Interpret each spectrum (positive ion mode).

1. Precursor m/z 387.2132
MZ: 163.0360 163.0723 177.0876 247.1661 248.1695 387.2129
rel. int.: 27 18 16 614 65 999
annotation: [C7H8NaO3+] - - [C14H24NaO2+] - [C21H32NaO5+ (precursor)]
Assignment: Ion C21H32NaO5+, likely [M+Na]+ of C21H32O5; structure open. (p = 0.98). RT 271 s.
Candidates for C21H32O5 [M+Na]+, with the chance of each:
- Talarolutin B, CC1CC(=O)C2=C(O1)OC1(C)CCC3C(C)(C)C(O)CC(O)C3(C)C1C2 (0.22)
- Tricycloalternarene 6a, CC(CCC(O)C(C)(C)O)C1=CCC2(C)OC3=C(CC12)C(=O)CCC3O (0.11)
- Tricycloalternarene E, CC(CO)CCCC(C)C1=CCC2(C)OC3=C(CC12O)C(=O)C(O)CC3 (0.11)
- Tricycloalternarene 6b, CC(CCC(O)C(C)(C)O)C1=CCC2(C)OC3=C(CC12)C(=O)C(O)CC3 (0.08)
- not listed (0.48)

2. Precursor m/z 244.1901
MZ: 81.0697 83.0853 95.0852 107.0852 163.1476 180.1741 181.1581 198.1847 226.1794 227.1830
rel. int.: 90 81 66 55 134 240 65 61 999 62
annotation: [C6H9+] [C6H11+] [C7H11+] [C8H11+] [C12H19+ (loss of CH7NO3)] [C12H22N+ (loss of CH2O2 + H2O)] [C12H21O+ (loss of CH5NO2)] [C12H24NO+ (loss of CH2O2)] [C13H24NO2+ (loss of H2O)] -
Assignment: Ion C13H26NO3+, likely [M+H]+ of C13H25NO3; structure open. (p = 0.98). RT 273 s.
Candidates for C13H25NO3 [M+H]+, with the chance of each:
- 13-amino-13-oxotridecanoic acid, NC(=O)CCCCCCCCCCCC(=O)O (in silico) (0.21)
- not listed (0.79)

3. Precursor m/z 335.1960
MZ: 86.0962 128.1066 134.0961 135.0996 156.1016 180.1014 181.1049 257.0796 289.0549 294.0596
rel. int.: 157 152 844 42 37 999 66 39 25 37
annotation: [C5H12N+] [C7H14NO+] [C9H12N+] - - [C10H14NO2+] - - - -
Assignment: Ion C18H27N2O4+, likely [M+H]+ of C18H26N2O4; structure open. (p = 1.00). RT 265 s.
Candidates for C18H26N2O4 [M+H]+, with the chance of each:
- Simplicilliumtide H, CCC(C)C(NC(C)=O)C(=O)N(C)C(Cc1ccccc1)C(=O)O (0.24)
- CC(=O)NC(CC(C)C)C(=O)N(C)C(Cc1ccccc1)C(=O)O (in silico) (0.06)
- not listed (0.70)

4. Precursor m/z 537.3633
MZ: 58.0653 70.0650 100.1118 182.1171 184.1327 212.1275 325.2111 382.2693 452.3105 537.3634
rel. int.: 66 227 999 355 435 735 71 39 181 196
annotation: [C3H8N+] [C4H8N+] [C6H14N+] [C10H16NO2+] [C10H18NO2+] [C11H18NO3+] [C17H29N2O4+] - [C24H42N3O5+ (loss of C4H7NO)] [C28H49N4O6+ (precursor)]
Assignment: Ion C28H49N4O6+, likely [M+H]+ of C28H48N4O6; structure open. (p = 0.93). RT 276 s.

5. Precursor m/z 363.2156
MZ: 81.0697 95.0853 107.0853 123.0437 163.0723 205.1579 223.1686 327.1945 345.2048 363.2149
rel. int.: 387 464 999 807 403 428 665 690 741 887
annotation: [C6H9+] [C7H11+] [C8H11+] [C7H7O2+] - [C14H21O+] [C14H23O2+] [C21H27O3+ (loss of 2 H2O)] [C21H29O4+ (loss of H2O)] [C21H31O5+ (precursor)]
Assignment: Ion formula C21H31O5+; adduct and structure open. (p = 1.00). RT 286 s.

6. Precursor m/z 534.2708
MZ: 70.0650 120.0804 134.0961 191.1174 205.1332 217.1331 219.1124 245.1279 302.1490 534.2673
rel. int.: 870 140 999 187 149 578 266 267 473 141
annotation: [C4H8N+] [C8H10N+] [C9H12N+] [C11H15N2O+] [C12H17N2O+] [C13H17N2O+] [C12H15N2O2+] [C14H17N2O2+] [C16H20N3O3+] [C29H36N5O5+ (precursor)]
Assignment: Ion C29H36N5O5+, likely [M+H]+ of C29H35N5O5; structure open. Class: Carboxylic acids and derivatives. (p = 1.00). RT 266 s.
Candidates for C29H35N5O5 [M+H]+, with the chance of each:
- CC1NC(=O)C(Cc2ccccc2)N(C)C(=O)CNC(=O)C(Cc2ccccc2)NC(=O)C2CCCN2C1=O (in silico) (0.20)
- not listed (0.80)

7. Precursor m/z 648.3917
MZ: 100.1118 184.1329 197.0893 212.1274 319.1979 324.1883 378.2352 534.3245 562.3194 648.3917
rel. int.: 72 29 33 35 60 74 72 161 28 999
annotation: [C6H14N+] [C10H18NO2+] [C7H14N2NaO3+] [C11H18NO3+] - [C14H27N3NaO4+] [C18H33N3NaO4+] [C25H45N5NaO6+] [C26H45N5NaO7+ (loss of C5H10O)] [C31H55N5NaO8+ (precursor)]
Assignment: Ion C31H55N5NaO8+, likely [M+Na]+ of C31H55N5O8; structure open. (p = 0.98). RT 276 s.

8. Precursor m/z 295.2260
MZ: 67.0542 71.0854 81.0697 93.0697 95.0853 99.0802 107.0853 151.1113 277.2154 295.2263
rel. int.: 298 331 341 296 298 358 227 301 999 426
annotation: [C5H7+] [C5H11+] [C6H9+] [C7H9+] [C7H11+] [C6H11O+] [C8H11+] [C10H15O+] [C18H29O2+ (loss of H2O)] [C18H31O3+ (precursor)]
Assignment: Ion formula C18H31O3+; adduct and structure open. (p = 1.00). RT 279 s.

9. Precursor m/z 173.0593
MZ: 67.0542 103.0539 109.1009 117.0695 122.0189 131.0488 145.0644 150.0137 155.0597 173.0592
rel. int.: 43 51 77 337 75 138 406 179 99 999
annotation: - [C8H7+ (loss of C3H2O2)] - [C9H9+ (loss of C2O2)] - [C9H7O+ (loss of C2H2O)] [C10H9O+ (loss of CO)] - - [C11H9O2+ (precursor)]
Assignment: Ion formula C11H9O2+; adduct and structure open. (p = 0.99). RT 268 s.

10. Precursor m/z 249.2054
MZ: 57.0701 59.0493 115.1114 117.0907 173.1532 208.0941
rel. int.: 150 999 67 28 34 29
annotation: [C4H9+] [C3H7O+] [C7H15O+] - - -
Assignment: Ion C13H29O4+, likely [M+H]+ of C13H28O4; structure open. (p = 0.99). RT 294 s.
Candidates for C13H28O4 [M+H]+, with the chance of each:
- Tri(propylene glycol) butyl ether, CCCCOCC(C)OCC(C)OCC(C)O (0.11)
- 2-[2-(2-butoxypropoxy)propoxy]propan-1-ol, CCCCOC(C)COC(C)COC(C)CO (0.04)
- 3-[3-(3-butoxypropoxy)propoxy]propan-1-ol, CCCCOCCCOCCCOCCCO (0.03)
- not listed (0.82)

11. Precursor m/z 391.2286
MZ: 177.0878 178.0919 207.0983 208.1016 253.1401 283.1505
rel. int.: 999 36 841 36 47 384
annotation: [C7H9N6+] - [C8H11N6O+] - - -
Assignment: C15H30N6O6, seen as [M+H]+. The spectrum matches Hexa(methoxymethyl)melamine, COCN(COC)c1nc(N(COC)COC)nc(N(COC)COC)n1 (MSI level 2). Regioisomers cannot be ruled out by MS2. RT 262 s.

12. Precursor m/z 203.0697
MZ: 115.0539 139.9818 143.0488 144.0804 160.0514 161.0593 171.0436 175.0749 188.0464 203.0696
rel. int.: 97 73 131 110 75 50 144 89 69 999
annotation: [C9H7+ (loss of C3H4O3)] - [C10H7O+ (loss of C2H4O2)] - [C10H8O2+•] [C10H9O2+ (loss of C2H2O)] [C11H7O2+ (loss of CH4O)] [C11H11O2+ (loss of CO)] [C11H8O3+•] [C12H11O3+ (precursor)]
Assignment: Ion formula C12H11O3+; adduct and structure open. (p = 1.00). RT 274 s.

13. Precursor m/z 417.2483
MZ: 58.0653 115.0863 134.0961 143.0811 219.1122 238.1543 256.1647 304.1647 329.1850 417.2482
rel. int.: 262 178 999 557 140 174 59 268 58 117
annotation: [C3H8N+] [C5H11N2O+] [C9H12N+] [C6H11N2O2+] [C12H15N2O2+] [C12H20N3O2+] [C12H22N3O3+] [C16H22N3O3+] [C19H25N2O3+ (loss of C3H8N2O)] [C22H33N4O4+ (precursor)]
Assignment: Ion C22H33N4O4+, likely [M+H]+ of C22H32N4O4; structure open. (p = 1.00). RT 278 s.
Candidates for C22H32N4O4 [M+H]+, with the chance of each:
- CC(C)CC1N=C(O)C(C)N(C)C(=O)CN=C(O)C(Cc2ccccc2)N(C)C1=O (0.14)
- CC(C)CC1NC(=O)C(Cc2ccccc2)N(C)C(=O)CNC(=O)C(C)N(C)C1=O (in silico) (0.03)
- not listed (0.83)

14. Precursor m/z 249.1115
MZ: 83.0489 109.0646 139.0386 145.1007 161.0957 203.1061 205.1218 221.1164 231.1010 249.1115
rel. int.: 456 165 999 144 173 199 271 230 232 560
annotation: [C5H7O+] [C7H9O+] [C7H7O3+] [C11H13+] [C11H13O+ (loss of C3H4O3)] [C13H15O2+ (loss of CH2O2)] [C13H17O2+ (loss of CO2)] [C13H17O3+ (loss of CO)] [C14H15O3+ (loss of H2O)] [C14H17O4+ (precursor)]
Assignment: Ion formula C14H17O4+; adduct and structure open. (p = 1.00). RT 266 s.

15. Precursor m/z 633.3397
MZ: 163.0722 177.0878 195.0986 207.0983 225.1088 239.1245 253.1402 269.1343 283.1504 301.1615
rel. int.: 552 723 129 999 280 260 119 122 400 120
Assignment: No confident match or formula. RT 270 s.

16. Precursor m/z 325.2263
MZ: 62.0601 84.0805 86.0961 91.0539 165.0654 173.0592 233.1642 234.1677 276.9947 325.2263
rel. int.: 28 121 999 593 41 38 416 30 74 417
annotation: - [C5H10N+] [C5H12N+] [C7H7+ benzyl/tropylium] - - [C14H21N2O+ (loss of C7H8)] - - [C21H29N2O+ (precursor)]
Assignment: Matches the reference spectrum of Denatonium. Formula C21H29N2O, ion [M]+, structure CC[N+](CC)(CC(=O)Nc1c(C)cccc1C)Cc1ccccc1. RT 256 s.

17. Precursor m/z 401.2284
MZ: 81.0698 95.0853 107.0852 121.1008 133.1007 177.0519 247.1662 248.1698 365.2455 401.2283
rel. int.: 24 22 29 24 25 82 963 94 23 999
annotation: - - - - - [C8H10NaO3+] [C14H24NaO2+] - - [C22H34NaO5+ (precursor)]
Assignment: Ion C22H34NaO5+, likely [M+Na]+ of C22H34O5; structure open. Class: Prenol lipids. (p = 0.97). RT 287 s.
Candidates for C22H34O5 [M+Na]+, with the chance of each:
- Tricycloalternarene 7b, COC1CCC2=C(CC3C(C(C)CCC(O)C(C)(C)O)=CCC3(C)O2)C1=O (0.09)
- Tricycloalternarene 7a, COC1CCC(=O)C2=C1OC1(C)CC=C(C(C)CCC(O)C(C)(C)O)C1C2 (0.07)
- not listed (0.84)

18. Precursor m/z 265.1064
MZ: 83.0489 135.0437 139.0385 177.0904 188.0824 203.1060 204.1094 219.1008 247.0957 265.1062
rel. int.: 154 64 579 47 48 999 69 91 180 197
annotation: [C5H7O+] [C8H7O2+] [C7H7O3+] [C11H13O2+ (loss of C3H4O3)] - [C13H15O2+ (loss of CH2O3)] - [C13H15O3+ (loss of CH2O2)] [C14H15O4+ (loss of H2O)] [C14H17O5+ (precursor)]
Assignment: Ion formula C14H17O5+; adduct and structure open. (p = 1.00). RT 257 s.

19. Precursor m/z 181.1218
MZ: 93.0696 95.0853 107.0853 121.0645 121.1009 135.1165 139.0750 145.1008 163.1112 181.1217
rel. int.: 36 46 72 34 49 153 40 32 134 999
annotation: [C7H9+ (loss of C4H8O2)] [C7H11+ (loss of C4H6O2)] [C8H11+ (loss of C3H6O2)] [C8H9O+ (loss of C3H8O)] [C9H13+ (loss of C2H4O2)] [C10H15+ (loss of CH2O2)] [C8H11O2+ (loss of C3H6)] [C11H13+ (loss of 2 H2O)] [C11H15O+ (loss of H2O)] [C11H17O2+ (precursor)]
Assignment: Dihydroactinidiolide, C11H16O2, [M+H]+, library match (level 2). SMILES CC1(C)CCCC2(C)OC(=O)C=C12 Regioisomers cannot be ruled out by MS2. RT 278 s.

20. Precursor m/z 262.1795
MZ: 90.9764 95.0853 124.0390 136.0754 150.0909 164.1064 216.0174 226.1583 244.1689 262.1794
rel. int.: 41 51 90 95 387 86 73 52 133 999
annotation: - [C7H11+] [C6H6NO2+] [C8H10NO+] [C9H12NO+] [C10H14NO+ (loss of C6H10O)] - [C16H20N+ (loss of 2 H2O)] [C16H22NO+ (loss of H2O)] [C16H24NO2+ (precursor)]
Assignment: Ion formula C16H24NO2+; adduct and structure open. (p = 0.97). RT 266 s.

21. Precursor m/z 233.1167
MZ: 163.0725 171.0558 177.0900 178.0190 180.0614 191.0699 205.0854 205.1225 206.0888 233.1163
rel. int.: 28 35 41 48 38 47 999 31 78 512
annotation: - - [C11H13O2+ (loss of C3H4O)] - - [C11H11O3+ (loss of C3H6)] [C12H13O3+ (loss of C2H4)] - - [C14H17O3+ (precursor)]
Assignment: Ion formula C14H17O3+; adduct and structure open. May be an in-source fragment. (p = 0.99). RT 269 s.

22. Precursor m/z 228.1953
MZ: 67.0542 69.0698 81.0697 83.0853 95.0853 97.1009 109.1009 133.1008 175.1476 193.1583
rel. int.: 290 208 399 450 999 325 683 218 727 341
annotation: [C5H7+] [C5H9+] [C6H9+] [C6H11+] [C7H11+] [C7H13+] [C8H13+] [C10H13+ (loss of C3H13NO2)] [C13H19+ (loss of 2 H2O + NH3)] [C13H21O+ (loss of H2O + NH3)]
Assignment: Ion formula C13H26NO2+; adduct and structure open. Class: Fatty Acyls. (p = 1.00). RT 293 s.

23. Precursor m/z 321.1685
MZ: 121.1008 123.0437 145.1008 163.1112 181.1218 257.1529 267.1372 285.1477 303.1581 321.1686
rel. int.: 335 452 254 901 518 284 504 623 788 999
annotation: [C9H13+] [C7H7O2+] [C11H13+] [C11H15O+] [C11H17O2+] [C17H21O2+ (loss of CH2O2 + H2O)] [C18H19O2+ (loss of 3 H2O)] [C18H21O3+ (loss of 2 H2O)] [C18H23O4+ (loss of H2O)] [C18H25O5+ (precursor)]
Assignment: Ion C18H25O5+, likely [M+H]+ of C18H24O5; structure open. (p = 0.97). RT 272 s.
Candidates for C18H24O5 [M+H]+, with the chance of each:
- CC12CCC3C(CCC4(O)C(O)C(=O)C=CC34O)C1CCC2=O (0.04)
- Tricycloalternarene L, CC(CCC(=O)O)C1=CCC2(C)OC3=C(CC12)C(=O)CCC3O (0.03)
- Tricycloalternarene a, CC(CCC(=O)O)C1=CCC2(C)OC3=C(CC12)C(=O)C(O)CC3 (0.03)
- not listed (0.90)

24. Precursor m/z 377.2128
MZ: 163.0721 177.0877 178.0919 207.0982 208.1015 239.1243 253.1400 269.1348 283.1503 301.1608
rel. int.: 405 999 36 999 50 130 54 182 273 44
annotation: [C6H7N6+] [C7H9N6+] - [C8H11N6O+] - - - - [C11H19N6O3+ (loss of C3H10O3)] [C11H21N6O4+ (loss of C3H8O2)]
Assignment: C14H28N6O6, [M+H]+, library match (level 2). SMILES COCN(COC)c1nc(N(CO)COC)nc(N(COC)COC)n1. RT 272 s.

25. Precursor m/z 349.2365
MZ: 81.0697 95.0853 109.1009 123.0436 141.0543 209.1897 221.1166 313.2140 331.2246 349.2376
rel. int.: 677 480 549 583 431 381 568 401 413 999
annotation: [C6H9+] [C7H11+] [C8H13+] [C7H7O2+] [C7H9O3+] [C14H25O+] [C13H17O3+] - [C21H31O3+ (loss of H2O)] [C21H33O4+ (precursor)]
Assignment: Level 4: C21H33O4+. RT 291 s.

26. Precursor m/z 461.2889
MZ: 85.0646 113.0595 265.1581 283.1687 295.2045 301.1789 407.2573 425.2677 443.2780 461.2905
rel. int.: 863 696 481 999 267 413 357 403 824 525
annotation: [C5H9O+] [C6H9O2+] - [C19H23O2+] [C21H27O+] [C19H25O3+] [C27H35O3+ (loss of 3 H2O)] [C27H37O4+ (loss of 2 H2O)] [C27H39O5+ (loss of H2O)] [C27H41O6+ (precursor)]
Assignment: Ion formula C27H41O6+; adduct and structure open. (p = 1.00). RT 290 s.

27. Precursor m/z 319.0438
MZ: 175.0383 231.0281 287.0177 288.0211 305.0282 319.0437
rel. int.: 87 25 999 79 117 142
annotation: [C10H7O3+] - - - [C14H9O8+ (loss of CH2)] [C15H11O8+ (precursor)]
Assignment: Ion formula C15H11O8+; adduct and structure open. (p = 1.00). RT 278 s.

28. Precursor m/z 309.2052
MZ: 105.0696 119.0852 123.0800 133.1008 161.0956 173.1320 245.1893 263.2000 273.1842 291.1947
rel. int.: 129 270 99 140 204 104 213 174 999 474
annotation: [C8H9+] [C9H11+] [C8H11O+] [C10H13+] [C11H13O+] [C13H17+] - - [C18H25O2+ (loss of 2 H2O)] [C18H27O3+ (loss of H2O)]
Assignment: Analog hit: FA 18:2;O3 | [M+H-H2O]+ | delta -2.0157 | -H2. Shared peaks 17, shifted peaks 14. That gives C18H29O4+. The formula is firmer than the structure. RT 279 s.

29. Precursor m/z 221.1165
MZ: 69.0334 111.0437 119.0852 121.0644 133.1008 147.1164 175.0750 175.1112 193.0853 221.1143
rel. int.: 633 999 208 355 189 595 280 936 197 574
annotation: [C4H5O+] [C6H7O2+] [C9H11+] [C8H9O+] [C10H13+ (loss of C3H4O3)] [C11H15+ (loss of C2H2O3)] [C11H11O2+ (loss of C2H6O)] [C12H15O+ (loss of CH2O2)] [C11H13O3+ (loss of C2H4)] [C13H17O3+ (precursor)]
Assignment: Ion formula C13H17O3+; adduct and structure open. (p = 1.00). RT 256 s.

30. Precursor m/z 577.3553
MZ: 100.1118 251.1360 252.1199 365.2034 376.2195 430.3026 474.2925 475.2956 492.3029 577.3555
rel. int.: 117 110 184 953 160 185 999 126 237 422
annotation: [C6H14N+] [C11H20N2NaO3+] [C11H19NNaO4+] - [C18H31N3NaO4+] [C23H41N3NaO3+] [C24H41N3NaO5+] - [C24H43N3NaO6+ (loss of C4H7NO)] [C28H50N4NaO7+ (precursor)]
Assignment: Ion C28H50N4NaO7+, likely [M+Na]+ of C28H50N4O7; structure open. (p = 0.94). RT 289 s.

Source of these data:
Instrument: Q Exactive
Sample metadata: run type: medium control; time: 3 weeks; material: fungal culture extract; method: C18 reverse phase, positive ESI, Q Exactive; extract: ethyl acetate
Dataset: Chemical and Genetic Fungal Diversity
Keywords: LCMS, ALTERNARIA
